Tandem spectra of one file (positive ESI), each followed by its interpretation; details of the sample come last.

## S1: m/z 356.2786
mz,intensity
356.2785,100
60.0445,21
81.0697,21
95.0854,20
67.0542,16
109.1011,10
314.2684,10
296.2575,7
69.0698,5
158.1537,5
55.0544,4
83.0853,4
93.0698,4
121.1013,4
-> Ion formula C20H38NO4+; adduct and structure open. Confidence 1.00. tR 7.2 min.
Assigned peaks: 356.2785 = precursor | 314.2684 = C18H36NO3+ (loss of C2H2O) | 296.2575 = C18H34NO2+ (loss of C2H4O2) | 158.1537 = C9H20NO+ (loss of C11H18O3) | 121.1013 = C9H13+ | 109.1011 = C8H13+ | 95.0854 = C7H11+ | 93.0698 = C7H9+ | 83.0853 = C6H11+ | 81.0697 = C6H9+ | 69.0698 = C5H9+ | 67.0542 = C5H7+ | 60.0445 = C2H6NO+ | 55.0544 = C4H7+

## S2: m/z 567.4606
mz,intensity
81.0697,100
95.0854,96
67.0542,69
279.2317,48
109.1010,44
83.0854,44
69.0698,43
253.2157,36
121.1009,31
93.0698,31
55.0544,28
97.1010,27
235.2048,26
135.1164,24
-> Ion formula probably C34H63O6+. Confidence 0.53. tR 7.4 min.
Assigned peaks: 279.2317 = C18H31O2+ | 253.2157 = C16H29O2+ | 235.2048 = C16H27O+ | 135.1164 = C10H15+ | 121.1009 = C9H13+ | 109.1010 = C8H13+ | 97.1010 = C7H13+ | 95.0854 = C7H11+ | 93.0698 = C7H9+ | 83.0854 = C6H11+ | 81.0697 = C6H9+ | 69.0698 = C5H9+ | 67.0542 = C5H7+ | 55.0544 = C4H7+

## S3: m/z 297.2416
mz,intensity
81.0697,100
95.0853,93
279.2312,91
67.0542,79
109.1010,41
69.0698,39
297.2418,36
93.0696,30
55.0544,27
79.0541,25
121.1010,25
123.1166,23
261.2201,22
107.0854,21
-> Ion formula C18H33O3+; adduct and structure open. Confidence 1.00. tR 7.1 min.
Assigned peaks: 297.2418 = precursor | 279.2312 = C18H31O2+ (loss of H2O) | 261.2201 = C18H29O+ (loss of 2 H2O) | 123.1166 = C9H15+ (loss of C9H18O3) | 121.1010 = C9H13+ (loss of C9H20O3) | 109.1010 = C8H13+ (loss of C10H20O3) | 107.0854 = C8H11+ (loss of C10H22O3) | 95.0853 = C7H11+ | 93.0696 = C7H9+ | 81.0697 = C6H9+ | 79.0541 = C6H7+ | 69.0698 = C5H9+ | 67.0542 = C5H7+ | 55.0544 = C4H7+

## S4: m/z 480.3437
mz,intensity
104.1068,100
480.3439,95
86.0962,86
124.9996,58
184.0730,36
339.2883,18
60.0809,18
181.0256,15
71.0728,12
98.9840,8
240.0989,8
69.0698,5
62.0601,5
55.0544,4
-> Ion formula C24H51NO6P+; adduct and structure open. Confidence 1.00. tR 7.6 min.
Assigned peaks: 480.3439 = precursor | 339.2883 = C21H39O3+ (loss of C3H12NO3P) | 240.0989 = C8H19NO5P+ | 184.0730 = C5H15NO4P+ | 181.0256 = C5H10O5P+ | 124.9996 = C2H6O4P+ | 104.1068 = C5H14NO+ | 98.9840 = H4O4P+ | 86.0962 = C5H12N+ | 69.0698 = C5H9+ | 62.0601 = C2H8NO+ | 60.0809 = C3H10N+ | 55.0544 = C4H7+

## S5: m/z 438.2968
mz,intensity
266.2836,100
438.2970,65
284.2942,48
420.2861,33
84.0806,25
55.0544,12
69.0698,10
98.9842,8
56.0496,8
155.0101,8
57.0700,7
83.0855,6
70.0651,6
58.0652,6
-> [M+H]+ of C21H44NO6P. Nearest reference: LPE O-16:1; the fit is partial. The chain is known only by its carbons and double bonds. Belongs to ether lysophosphatidylethanolamine. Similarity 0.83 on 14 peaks. tR 7.6 min.
Assigned peaks: 438.2970 = precursor | 420.2861 = C21H43NO5P+ (loss of H2O) | 284.2942 = C18H38NO+ (loss of C3H7O5P) | 266.2836 = C18H36N+ (loss of C3H9O6P) | 155.0101 = C3H8O5P+ | 98.9842 = H4O4P+ | 84.0806 = C5H10N+ | 83.0855 = C6H11+

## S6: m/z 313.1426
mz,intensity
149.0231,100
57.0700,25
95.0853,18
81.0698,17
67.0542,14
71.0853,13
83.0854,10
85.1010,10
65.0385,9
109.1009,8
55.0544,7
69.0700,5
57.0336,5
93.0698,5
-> C19H21O4+; most likely C19H20O4 as [M+H]+. No structure assigned. Confidence 0.93. tR 7.5 min.
Assigned peaks: 149.0231 = C8H5O3+ (loss of C11H16O) | 109.1009 = C8H13+ | 95.0853 = C7H11+ | 93.0698 = C7H9+ | 85.1010 = C6H13+ | 83.0854 = C6H11+ | 81.0698 = C6H9+ | 71.0853 = C5H11+ | 69.0700 = C5H9+ | 67.0542 = C5H7+ | 65.0385 = C5H5+ | 57.0700 = C4H9+ | 57.0336 = C3H5O+ | 55.0544 = C4H7+

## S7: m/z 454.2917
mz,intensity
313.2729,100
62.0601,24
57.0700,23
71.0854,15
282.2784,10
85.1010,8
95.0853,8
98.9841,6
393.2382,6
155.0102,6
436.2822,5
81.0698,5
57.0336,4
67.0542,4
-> lysophosphatidylethanolamine; LPE 16:0; C21H44NO7P; [M+H]+. tR 7.5 min.
Assigned peaks: 436.2822 = C21H43NO6P+ (loss of H2O) | 393.2382 = C19H38O6P+ (loss of C2H7NO) | 313.2729 = C19H37O3+ (loss of C2H8NO4P) | 282.2784 = C18H36NO+ (loss of C3H9O6P) | 155.0102 = C3H8O5P+ | 98.9841 = H4O4P+ | 95.0853 = C7H11+ | 85.1010 = C6H13+ | 81.0698 = C6H9+ | 71.0854 = C5H11+ | 62.0601 = C2H8NO+ | 57.0700 = C4H9+ | 57.0336 = C3H5O+

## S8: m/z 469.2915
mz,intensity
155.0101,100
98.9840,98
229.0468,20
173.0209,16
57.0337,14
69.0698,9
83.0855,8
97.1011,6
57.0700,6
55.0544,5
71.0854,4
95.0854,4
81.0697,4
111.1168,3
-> Lipid LPG O-16:1 (C22H45O8P, [M+H]+); chains and positions are not fixed. Confidence 0.93. tR 7.2 min.
Assigned peaks: 229.0468 = C6H14O7P+ | 173.0209 = C3H10O6P+ | 155.0101 = C3H8O5P+ | 98.9840 = H4O4P+ | 97.1011 = C7H13+ | 83.0855 = C6H11+ | 71.0854 = C5H11+ | 69.0698 = C5H9+ | 57.0700 = C4H9+ | 57.0337 = C3H5O+ | 55.0544 = C4H7+

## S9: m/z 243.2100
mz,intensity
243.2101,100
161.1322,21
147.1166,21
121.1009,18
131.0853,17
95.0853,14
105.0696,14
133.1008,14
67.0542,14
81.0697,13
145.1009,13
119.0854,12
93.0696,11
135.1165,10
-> Ion formula C18H27+; adduct and structure open. Confidence 1.00. tR 7.1 min.
Assigned peaks: 243.2101 = precursor | 161.1322 = C12H17+ (loss of C6H10) | 147.1166 = C11H15+ (loss of C7H12) | 145.1009 = C11H13+ (loss of C7H14) | 135.1165 = C10H15+ (loss of C8H12) | 133.1008 = C10H13+ (loss of C8H14) | 131.0853 = C10H11+ (loss of C8H16) | 121.1009 = C9H13+ (loss of C9H14) | 119.0854 = C9H11+ (loss of C9H16) | 105.0696 = C8H9+ (loss of C10H18) | 95.0853 = C7H11+ (loss of C11H16) | 93.0696 = C7H9+ (loss of C11H18) | 81.0697 = C6H9+ (loss of C12H18) | 67.0542 = C5H7+ (loss of C13H20)

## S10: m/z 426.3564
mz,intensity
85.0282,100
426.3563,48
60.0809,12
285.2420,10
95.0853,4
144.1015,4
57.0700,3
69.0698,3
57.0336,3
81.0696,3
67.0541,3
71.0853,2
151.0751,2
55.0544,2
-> Ion formula C25H48NO4+; adduct and structure open. Class: Fatty Acyls. Confidence 1.00. tR 7.1 min.
Assigned peaks: 426.3563 = precursor | 285.2420 = C17H33O3+ (loss of C8H15NO) | 85.0282 = C4H5O2+ | 60.0809 = C3H10N+

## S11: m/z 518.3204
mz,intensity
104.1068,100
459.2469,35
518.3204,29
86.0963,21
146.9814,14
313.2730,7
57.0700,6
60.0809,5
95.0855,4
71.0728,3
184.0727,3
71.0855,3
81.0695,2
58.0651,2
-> C24H50NO7P, seen as [M+Na]+: LPC 16:0. tR 7.5 min.
Assigned peaks: 518.3204 = precursor | 459.2469 = C21H41NaO7P+ (loss of C3H9N) | 313.2730 = C19H37O3+ | 146.9814 = C2H5NaO4P+ | 104.1068 = C5H14NO+ | 95.0855 = C7H11+ | 86.0963 = C5H12N+ | 81.0695 = C6H9+ | 71.0855 = C5H11+ | 60.0809 = C3H10N+ | 57.0700 = C4H9+

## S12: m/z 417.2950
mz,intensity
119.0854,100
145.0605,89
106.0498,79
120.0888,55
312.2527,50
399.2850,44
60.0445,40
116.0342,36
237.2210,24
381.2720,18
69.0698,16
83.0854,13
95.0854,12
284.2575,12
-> C21H41N2O6+; most likely C21H40N2O6 as [M+H]+. No structure assigned. Class: Carboxylic acids and derivatives. Confidence 1.00. tR 7.2 min.
Ranked candidates for C21H40N2O6 [M+H]+: CCCCCCCCCCCCCC(O)CC(=O)NCC(=O)NC(CO)C(=O)O (in silico) 21% | CC(C)CCCCCCCCCCC(O)CC(=O)NCC(=O)NC(CO)C(=O)O (in silico) 3% | not listed 76%
Assigned peaks: 399.2850 = C21H39N2O5+ (loss of H2O) | 312.2527 = C18H34NO3+ (loss of C3H7NO3) | 284.2575 = C17H34NO2+ (loss of C4H7NO4) | 237.2210 = C16H29O+ (loss of C5H12N2O5) | 145.0605 = C5H9N2O3+ | 119.0854 = C9H11+ | 116.0342 = C4H6NO3+ | 106.0498 = C3H8NO3+ | 95.0854 = C7H11+ | 83.0854 = C6H11+ | 69.0698 = C5H9+ | 60.0445 = C2H6NO+

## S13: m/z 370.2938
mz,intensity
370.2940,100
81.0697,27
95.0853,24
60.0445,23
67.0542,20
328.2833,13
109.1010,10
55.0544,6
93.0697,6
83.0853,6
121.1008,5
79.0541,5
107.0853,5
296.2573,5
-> Ion formula probably C21H40NO4+. Confidence 0.57. tR 7.1 min.
Assigned peaks: 370.2940 = precursor | 328.2833 = C19H38NO3+ (loss of C2H2O) | 296.2573 = C18H34NO2+ (loss of C3H6O2) | 121.1008 = C9H13+ | 109.1010 = C8H13+ | 107.0853 = C8H11+ | 95.0853 = C7H11+ | 93.0697 = C7H9+ | 83.0853 = C6H11+ | 81.0697 = C6H9+ | 79.0541 = C6H7+ | 67.0542 = C5H7+ | 60.0445 = C2H6NO+ | 55.0544 = C4H7+

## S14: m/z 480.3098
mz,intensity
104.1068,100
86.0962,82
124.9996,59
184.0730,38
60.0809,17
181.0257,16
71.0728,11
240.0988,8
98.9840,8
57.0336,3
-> [M+H]+ of LPC 15:1, C23H46NO7P (rule-based lipid annotation). Double-bond position and branching are not determined. tR 7.6 min.
Assigned peaks: 240.0988 = C8H19NO5P+ | 184.0730 = C5H15NO4P+ | 181.0257 = C5H10O5P+ | 124.9996 = C2H6O4P+ | 104.1068 = C5H14NO+ | 98.9840 = H4O4P+ | 86.0962 = C5H12N+ | 60.0809 = C3H10N+

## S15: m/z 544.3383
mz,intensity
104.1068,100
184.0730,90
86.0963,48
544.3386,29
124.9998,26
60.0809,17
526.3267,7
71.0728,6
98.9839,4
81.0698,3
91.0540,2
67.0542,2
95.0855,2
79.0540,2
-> [M+H]+ of LPC 20:4, C28H50NO7P (rule-based lipid annotation). The chain is known only by its carbons and double bonds. tR 7.2 min.
Assigned peaks: 544.3386 = precursor | 526.3267 = C28H49NO6P+ (loss of H2O) | 184.0730 = C5H15NO4P+ | 124.9998 = C2H6O4P+ | 104.1068 = C5H14NO+ | 98.9839 = H4O4P+ | 86.0963 = C5H12N+ | 60.0809 = C3H10N+

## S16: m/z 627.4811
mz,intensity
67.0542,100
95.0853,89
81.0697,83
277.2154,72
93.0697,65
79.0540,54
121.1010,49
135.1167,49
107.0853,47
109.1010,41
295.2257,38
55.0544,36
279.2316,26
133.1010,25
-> Ion formula C36H67O8+; adduct and structure open. Class: Fatty Acyls. Confidence 0.96. tR 7.5 min.
Assigned peaks: 295.2257 = C18H31O3+ | 279.2316 = C18H31O2+ | 277.2154 = C18H29O2+ | 135.1167 = C10H15+ | 133.1010 = C10H13+ | 121.1010 = C9H13+ | 109.1010 = C8H13+ | 107.0853 = C8H11+ | 95.0853 = C7H11+ | 93.0697 = C7H9+ | 81.0697 = C6H9+ | 79.0540 = C6H7+ | 67.0542 = C5H7+ | 55.0544 = C4H7+

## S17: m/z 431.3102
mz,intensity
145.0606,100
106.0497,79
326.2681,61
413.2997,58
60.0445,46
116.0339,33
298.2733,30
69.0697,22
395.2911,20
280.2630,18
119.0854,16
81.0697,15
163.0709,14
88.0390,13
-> C22H43N2O6+; most likely C22H42N2O6 as [M+H]+. No structure assigned. Class: Carboxylic acids and derivatives. Confidence 0.96. tR 7.5 min.
Ranked candidates for C22H42N2O6 [M+H]+: N-3-hydroxy-13-methyl-hexadecanoyl glycyl-serine, CC(C)CCCCCCCCCCCC(O)CC(=O)NCC(=O)NC(CO)C(=O)O 30% | CCCCCCCCCCCCCCC(O)CC(=O)NCC(=O)NC(CO)C(=O)O (in silico) 3% | CCCC(C)CCCCCCCCCC(O)CC(=O)NCC(=O)NC(CO)C(=O)O 3% | not listed 64%
Assigned peaks: 413.2997 = C22H41N2O5+ (loss of H2O) | 395.2911 = C22H39N2O4+ (loss of 2 H2O) | 326.2681 = C19H36NO3+ (loss of C3H7NO3) | 298.2733 = C18H36NO2+ (loss of C4H7NO4) | 280.2630 = C18H34NO+ (loss of C4H9NO5) | 163.0709 = C5H11N2O4+ | 145.0606 = C5H9N2O3+ | 119.0854 = C9H11+ | 116.0339 = C4H6NO3+ | 106.0497 = C3H8NO3+ | 88.0390 = C3H6NO2+ | 81.0697 = C6H9+ | 69.0697 = C5H9+ | 60.0445 = C2H6NO+

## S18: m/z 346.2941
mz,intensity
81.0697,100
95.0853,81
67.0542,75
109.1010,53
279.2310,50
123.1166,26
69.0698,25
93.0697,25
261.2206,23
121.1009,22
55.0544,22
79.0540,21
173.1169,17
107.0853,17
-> C19H40NO4+; most likely C19H36O4 as [M+NH4]+. No structure assigned. Confidence 0.94. tR 7.1 min.
Assigned peaks: 279.2310 = C18H31O2+ (loss of CH9NO2) | 261.2206 = C18H29O+ (loss of CH11NO3) | 173.1169 = C9H17O3+ (loss of C10H23NO) | 123.1166 = C9H15+ | 121.1009 = C9H13+ | 109.1010 = C8H13+ | 107.0853 = C8H11+ | 95.0853 = C7H11+ | 93.0697 = C7H9+ | 81.0697 = C6H9+ | 79.0540 = C6H7+ | 69.0698 = C5H9+ | 67.0542 = C5H7+ | 55.0544 = C4H7+

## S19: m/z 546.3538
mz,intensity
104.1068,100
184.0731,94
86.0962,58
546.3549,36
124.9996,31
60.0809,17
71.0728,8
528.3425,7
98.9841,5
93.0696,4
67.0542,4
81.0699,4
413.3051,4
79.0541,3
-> lysophosphatidylcholine; LPC 20:3; C28H52NO7P; [M+H]+. The chain is known only by its carbons and double bonds. tR 7.5 min.
Assigned peaks: 546.3549 = precursor | 528.3425 = C28H51NO6P+ (loss of H2O) | 184.0731 = C5H15NO4P+ | 124.9996 = C2H6O4P+ | 104.1068 = C5H14NO+ | 98.9841 = H4O4P+ | 93.0696 = C7H9+ | 86.0962 = C5H12N+ | 60.0809 = C3H10N+

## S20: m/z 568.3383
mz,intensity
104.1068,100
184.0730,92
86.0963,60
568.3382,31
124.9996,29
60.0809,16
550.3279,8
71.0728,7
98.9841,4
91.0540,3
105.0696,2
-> LPC 22:6, C30H50NO7P, [M+H]+; lysophosphatidylcholine by its class-specific fragments. Double-bond position and branching are not determined. tR 7.2 min.
Assigned peaks: 568.3382 = precursor | 550.3279 = C30H49NO6P+ (loss of H2O) | 184.0730 = C5H15NO4P+ | 124.9996 = C2H6O4P+ | 104.1068 = C5H14NO+ | 86.0963 = C5H12N+ | 60.0809 = C3H10N+

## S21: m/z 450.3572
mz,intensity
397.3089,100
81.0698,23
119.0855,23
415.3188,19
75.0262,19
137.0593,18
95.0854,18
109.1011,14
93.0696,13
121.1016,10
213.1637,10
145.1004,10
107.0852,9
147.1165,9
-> Ion formula C27H48NO4+; adduct and structure open. Class: Steroids and steroid derivatives. Confidence 0.97. tR 7.7 min.
Assigned peaks: 415.3188 = C27H43O3+ (loss of H2O + NH3) | 397.3089 = C27H41O2+ (loss of 2 H2O + NH3) | 213.1637 = C16H21+ | 147.1165 = C11H15+ | 145.1004 = C11H13+ | 137.0593 = C8H9O2+ | 121.1016 = C9H13+ | 119.0855 = C9H11+ | 109.1011 = C8H13+ | 107.0852 = C8H11+ | 95.0854 = C7H11+ | 93.0696 = C7H9+ | 81.0698 = C6H9+

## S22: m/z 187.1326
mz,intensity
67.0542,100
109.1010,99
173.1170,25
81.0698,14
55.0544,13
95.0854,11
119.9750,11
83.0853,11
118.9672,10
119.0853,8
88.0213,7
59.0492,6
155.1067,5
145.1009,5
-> C10H19O3+; most likely C10H18O3 as [M+H]+. No structure assigned. Confidence 0.97. tR 7.1 min.
Ranked candidates for C10H18O3 [M+H]+: Methyl 9-oxononanoate, COC(=O)CCCCCCCC=O 33% | not listed 67%
Assigned peaks: 173.1170 = C9H17O3+ (loss of CH2) | 155.1067 = C9H15O2+ (loss of CH4O) | 119.0853 = C9H11+ (loss of CH8O3) | 109.1010 = C8H13+ (loss of C2H6O3) | 95.0854 = C7H11+ (loss of C3H8O3) | 83.0853 = C6H11+ (loss of C4H8O3) | 81.0698 = C6H9+ (loss of C4H10O3) | 67.0542 = C5H7+ (loss of C5H12O3) | 59.0492 = C3H7O+ (loss of C7H12O2) | 55.0544 = C4H7+ (loss of C6H12O3)

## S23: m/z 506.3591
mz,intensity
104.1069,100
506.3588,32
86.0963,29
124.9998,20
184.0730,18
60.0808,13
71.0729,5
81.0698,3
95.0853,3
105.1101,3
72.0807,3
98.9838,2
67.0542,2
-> C26H53NO6P+; most likely C26H52NO6P as [M+H]+. No structure assigned. Class: Glycerophospholipids. Confidence 0.93. tR 7.4 min.
Assigned peaks: 506.3588 = precursor | 184.0730 = C5H15NO4P+ | 124.9998 = C2H6O4P+ | 104.1069 = C5H14NO+ | 86.0963 = C5H12N+ | 60.0808 = C3H10N+

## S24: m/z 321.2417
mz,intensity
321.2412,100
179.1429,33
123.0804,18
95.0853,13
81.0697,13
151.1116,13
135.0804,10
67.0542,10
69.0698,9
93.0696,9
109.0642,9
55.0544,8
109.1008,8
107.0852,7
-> Ion formula C20H33O3+; adduct and structure open. Confidence 1.00. tR 7.3 min.
Assigned peaks: 321.2412 = precursor | 179.1429 = C12H19O+ (loss of C8H14O2) | 151.1116 = C10H15O+ (loss of C10H18O2) | 135.0804 = C9H11O+ (loss of C11H22O2) | 123.0804 = C8H11O+ (loss of C12H22O2) | 109.1008 = C8H13+ | 109.0642 = C7H9O+ | 107.0852 = C8H11+ | 95.0853 = C7H11+ | 93.0696 = C7H9+ | 81.0697 = C6H9+ | 69.0698 = C5H9+ | 67.0542 = C5H7+ | 55.0544 = C4H7+

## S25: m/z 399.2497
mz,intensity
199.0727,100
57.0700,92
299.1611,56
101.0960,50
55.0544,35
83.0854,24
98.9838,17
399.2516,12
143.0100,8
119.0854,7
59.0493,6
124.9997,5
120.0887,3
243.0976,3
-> Best structure, with high confidence: Tri(butoxyethyl)phosphate, CCCCOCCOP(=O)(OCCOCCCC)OCCOCCCC (C18H39O7P, [M+H]+). Class: Organic phosphoric acids and derivatives. Confidence 0.97. tR 7.5 min.
Ranked candidates for C18H39O7P [M+H]+: Tri(butoxyethyl)phosphate, CCCCOCCOP(=O)(OCCOCCCC)OCCOCCCC 97% | not listed 3%
Assigned peaks: 399.2516 = precursor | 299.1611 = C12H28O6P+ from *OP(=O)(OCCOCCCC)OCCOCCCC | 199.0727 = C6H16O5P+ | 143.0100 = C2H8O5P+ | 124.9997 = C2H6O4P+ | 119.0854 = C9H11+ | 101.0960 = C6H13O+ from *CCOCCCC | 98.9838 = H4O4P+ | 83.0854 = C6H11+ | 59.0493 = C3H7O+ | 57.0700 = C4H9+ from *CCCC | 55.0544 = C4H7+

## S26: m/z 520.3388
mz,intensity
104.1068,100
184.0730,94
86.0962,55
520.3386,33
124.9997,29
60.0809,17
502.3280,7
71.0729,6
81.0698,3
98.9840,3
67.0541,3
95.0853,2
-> Level 3: LPC 18:2 | C26H50NO7P | [M+H]+. The chain is known only by its carbons and double bonds. tR 7.2 min.
Assigned peaks: 520.3386 = precursor | 502.3280 = C26H49NO6P+ (loss of H2O) | 184.0730 = C5H15NO4P+ | 124.9997 = C2H6O4P+ | 104.1068 = C5H14NO+ | 86.0962 = C5H12N+ | 60.0809 = C3H10N+

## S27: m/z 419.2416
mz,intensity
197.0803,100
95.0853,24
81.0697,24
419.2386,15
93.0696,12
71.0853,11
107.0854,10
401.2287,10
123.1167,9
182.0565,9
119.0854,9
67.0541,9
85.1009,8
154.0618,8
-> Ion formula C24H35O6+; adduct and structure open. Class: Prenol lipids. Confidence 0.99. tR 7.4 min.
Assigned peaks: 419.2386 = precursor | 197.0803 = C10H13O4+ | 123.1167 = C9H15+ | 119.0854 = C9H11+ | 107.0854 = C8H11+ | 95.0853 = C7H11+ | 93.0696 = C7H9+ | 85.1009 = C6H13+ | 81.0697 = C6H9+ | 71.0853 = C5H11+ | 67.0541 = C5H7+

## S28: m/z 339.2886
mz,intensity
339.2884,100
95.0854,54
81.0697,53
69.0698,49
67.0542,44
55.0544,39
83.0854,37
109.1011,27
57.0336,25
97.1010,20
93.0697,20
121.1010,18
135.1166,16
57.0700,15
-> Ion formula C21H39O3+; adduct and structure open. Class: Glycerolipids. Possibly formed in the source. Confidence 1.00. tR 7.7 min.
Assigned peaks: 339.2884 = precursor | 135.1166 = C10H15+ | 121.1010 = C9H13+ | 109.1011 = C8H13+ | 97.1010 = C7H13+ | 95.0854 = C7H11+ | 93.0697 = C7H9+ | 83.0854 = C6H11+ | 81.0697 = C6H9+ | 69.0698 = C5H9+ | 67.0542 = C5H7+ | 57.0700 = C4H9+ | 57.0336 = C3H5O+ | 55.0544 = C4H7+

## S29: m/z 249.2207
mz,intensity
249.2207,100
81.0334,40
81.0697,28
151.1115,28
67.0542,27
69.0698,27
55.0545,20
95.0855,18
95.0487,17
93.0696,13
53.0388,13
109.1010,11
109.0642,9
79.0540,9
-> Ion formula C17H29O+; adduct and structure open. Confidence 1.00. tR 7.4 min.
Assigned peaks: 249.2207 = precursor | 151.1115 = C10H15O+ (loss of C7H14) | 109.1010 = C8H13+ (loss of C9H16O) | 109.0642 = C7H9O+ (loss of C10H20) | 95.0855 = C7H11+ (loss of C10H18O) | 95.0487 = C6H7O+ (loss of C11H22) | 93.0696 = C7H9+ (loss of C10H20O) | 81.0697 = C6H9+ (loss of C11H20O) | 81.0334 = C5H5O+ (loss of C12H24) | 79.0540 = C6H7+ (loss of C11H22O) | 69.0698 = C5H9+ (loss of C12H20O) | 67.0542 = C5H7+ (loss of C12H22O) | 55.0545 = C4H7+ (loss of C13H22O) | 53.0388 = C4H5+ (loss of C13H24O)

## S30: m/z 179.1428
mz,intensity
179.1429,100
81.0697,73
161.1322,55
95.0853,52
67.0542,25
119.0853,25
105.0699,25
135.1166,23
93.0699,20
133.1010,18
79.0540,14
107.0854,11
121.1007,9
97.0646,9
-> Ion formula C12H19O+; adduct and structure open. Confidence 1.00. tR 7.3 min.
Assigned peaks: 179.1429 = precursor | 161.1322 = C12H17+ (loss of H2O) | 135.1166 = C10H15+ (loss of C2H4O) | 133.1010 = C10H13+ (loss of C2H6O) | 121.1007 = C9H13+ (loss of C3H6O) | 119.0853 = C9H11+ (loss of C3H8O) | 107.0854 = C8H11+ (loss of C4H8O) | 105.0699 = C8H9+ (loss of C4H10O) | 97.0646 = C6H9O+ (loss of C6H10) | 95.0853 = C7H11+ (loss of C5H8O) | 93.0699 = C7H9+ (loss of C5H10O) | 81.0697 = C6H9+ (loss of C6H10O) | 79.0540 = C6H7+ (loss of C6H12O) | 67.0542 = C5H7+ (loss of C7H12O)

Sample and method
Organism: Mus musculus
Acquired on: Q Exactive
Study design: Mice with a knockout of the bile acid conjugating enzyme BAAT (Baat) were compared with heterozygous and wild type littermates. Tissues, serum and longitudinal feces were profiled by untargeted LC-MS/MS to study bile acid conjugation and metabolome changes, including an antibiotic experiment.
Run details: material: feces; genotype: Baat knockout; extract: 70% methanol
Project: BAAT knockout mouse metabolome
Keywords: Mouse, bile acid, BAAT
